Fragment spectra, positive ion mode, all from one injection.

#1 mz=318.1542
very strong	282.1333 [C14H20NO5+ loss of 2 H2O] 189.0906 [C12H13O2+] 161.0961 [C11H13O+]
strong	300.1433 [C14H22NO6+ loss of H2O] 236.1276 [C13H18NO3+ loss of CH6O4] 159.1130 147.0802 [C10H11O+] 133.1010 [C10H13+] 125.0596 [C7H9O2+] 119.0855 [C9H11+] 94.0321 91.0542 [C7H7+] 77.0055 76.0392 [C2H6NO2+] 72.0807 [C4H10N+] 69.0699 [C5H9+]
medium	207.1010 [C12H15O3+] 146.1175 [C7H16NO2+] 137.0961 [C9H13O+] 117.0699 [C9H9+] 105.0698 [C8H9+] 86.0962 [C5H12N+]
Identity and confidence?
Ion formula C14H24NO7+; adduct and structure open. Retention 224 s.

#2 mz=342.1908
very strong	342.1906 [C17H28NO6+ (precursor)] 85.0283 [C4H5O2+]
strong	163.0754 [C10H11O2+] 135.0802 [C9H11O+] 60.0809 [C3H10N+]
medium	323.2517 265.1071 [C14H17O5+ loss of C3H11NO] 181.0862 [C10H13O3+] 153.0907 [C9H13O2+] 144.1020 [C7H14NO2+] 139.0749 [C8H11O2+] 121.0648 [C8H9O+] 117.0697 [C9H9+] 115.0944 114.0912 [C6H12NO+] 107.0856 [C8H11+] 107.0491 [C7H7O+] 97.0839 96.0806 [C6H10N+] 93.0698 [C7H9+] 91.0539 [C7H7+] 79.0541 [C6H7+]
Best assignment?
Level 3: CAR 10:3;O2 | C17H27NO6 | [M+H]+. The places of the oxygens and of any double bond are not determined. Retention 231 s.

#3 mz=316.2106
very strong	316.2116 [C16H30NO5+ (precursor)] 109.1011 [C8H13+]
strong	86.0963 [C5H12N+] 85.0285 [C4H5O2+]
medium	308.1853 252.9541 204.1305 203.1279 [C10H19O4+] 179.9234 173.8427 157.1340 155.1067 [C9H15O2+] 139.1116 [C9H15O+] 137.0966 [C9H13O+] 121.1012 [C9H13+] 95.0852 [C7H11+] 93.0698 [C7H9+] 91.0694 81.0697 [C6H9+] 69.0700 [C5H9+] 67.0543 [C5H7+] 60.0810 [C3H10N+]
Which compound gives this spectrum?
Lipid: CAR 9:1;O (C16H29NO5, [M+H]+). Retention 241 s.

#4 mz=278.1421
very strong	261.1151 [C12H21O4S+ loss of NH3] 137.0960 [C9H13O+] 119.0854 [C9H11+]
strong	278.1422 [C12H24NO4S+ (precursor)] 201.1118 [C10H17O4+ loss of C2H7NS] 165.0910 [C10H13O2+] 95.0854 [C7H11+]
medium	215.0735 [C10H15O3S+ loss of C2H9NO] 183.1016 [C10H15O3+ loss of C2H9NOS] 155.1063 [C9H15O2+] 147.0804 [C10H11O+] 109.1011 [C8H13+] 93.0697 [C7H9+] 91.0675 67.0543 [C5H7+] 61.0108 [C2H5S+]
weak	133.9746 105.0698 [C8H9+] 101.0233 81.0700 71.0491 69.0335
What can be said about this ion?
Ion formula C12H24NO4S+; adduct and structure open. Retention 232 s.

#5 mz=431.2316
very strong	70.0651 [C4H8N+]
strong	229.1003 201.1056 [C9H17N2OS+] 153.1022 [C8H13N2O+] 72.0807 [C4H10N+]
medium	431.2353 [C19H35N4O5S+ (precursor)] 328.1682 [C15H26N3O3S+] 255.0653 203.1397 [C9H19N2O3+] 203.1219 [C9H19N2OS+] 104.0531 [C4H10NS+] 86.0962 [C5H12N+]
weak	272.1393 158.0991 [C8H16NS+] 77.0461 65.9159 58.9476 56.0500
What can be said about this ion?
Ion C19H35N4O5S+, likely [M+H]+ of C19H34N4O5S; structure open. Retention 242 s.

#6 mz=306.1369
very strong	138.0219 [C3H8NO3S+]
strong	151.1118 [C10H15O+] 123.1167 [C9H15+] 120.9953 [C3H5O3S+] 95.0854 [C7H11+] 81.0697 [C6H9+]
medium	306.1375 [C13H24NO5S+ (precursor)] 169.1220 [C10H17O2+] 133.1008 [C10H13+] 113.0600 [C6H9O2+] 109.1012 [C8H13+] 93.0698 [C7H9+] 86.0962 [C5H12N+] 69.0697 [C5H9+] 67.0544 [C5H7+]
weak	289.3448 92.0164 [C2H6NOS+] 88.0489 84.0424 70.0652 [C4H8N+] 62.0586 55.0544 [C4H7+]
Best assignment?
Ion formula C13H24NO5S+; adduct and structure open. Retention 236 s.

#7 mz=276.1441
very strong	240.1228 [C12H18NO4+ loss of 2 H2O] 194.1171 [C11H16NO2+ loss of CH6O4] 137.0959 [C9H13O+] 119.0855 [C9H11+] 76.0393 [C2H6NO2+]
strong	259.1001 212.1278 [C11H18NO3+ loss of CH2O2 + H2O] 165.0912 [C10H13O2+] 135.0807 [C9H11O+] 109.1015 [C8H13+] 96.0446 [C5H6NO+] 95.0856 [C7H11+] 93.0701 [C7H9+]
medium	258.1336 [C12H20NO5+ loss of H2O] 183.1015 [C10H15O3+ loss of C2H7NO3] 163.0763 147.0808 [C10H11O+] 121.0653 [C8H9O+] 117.0703 [C9H9+] 110.0600 [C6H8NO+] 107.0856 [C8H11+] 67.0544 [C5H7+]
What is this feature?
Ion C12H22NO6+, likely [M+H]+ of C12H21NO6; structure open. Retention 227 s.
Candidates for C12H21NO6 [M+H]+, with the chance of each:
  O=C(O)CCCCCCC(O)CC(=O)NCC(=O)O (in silico): 0.14
  O=C(O)CNC(=O)CCCCCCC(O)CC(=O)O (in silico): 0.05
  none of these: 0.81

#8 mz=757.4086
very strong	72.0807 [C4H10N+]
strong	383.2278 284.1602 [C13H22N3O4+] 185.0920 [C8H13N2O3+]
medium	496.3131 256.1651 [C12H22N3O3+] 86.0963 [C5H12N+] 70.0651 [C4H8N+] 55.0544 [C4H7+]
weak	375.1870 342.2031 243.1339 [C11H19N2O4+] 227.0655 215.1389 213.1595 185.1647 143.1177 133.0604 114.0548 [C5H8NO2+] 86.0599 84.0807 84.0443 [C4H6NO+]
Annotation?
Ion C33H57N8O12+, likely [M+H]+ of C33H56N8O12; structure open. Retention 266 s.

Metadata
Organism: Mus musculus
Mass spectrometer: Q Exactive
Preparation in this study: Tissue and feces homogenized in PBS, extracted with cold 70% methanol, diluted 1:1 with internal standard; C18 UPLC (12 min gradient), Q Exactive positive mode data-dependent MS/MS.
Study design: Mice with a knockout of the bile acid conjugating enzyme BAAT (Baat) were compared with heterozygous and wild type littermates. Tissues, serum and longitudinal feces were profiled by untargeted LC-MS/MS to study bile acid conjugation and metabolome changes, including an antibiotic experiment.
Sample metadata: material: liver; genotype: Baat knockout; extract: 70% methanol
Project: BAAT knockout mouse metabolome
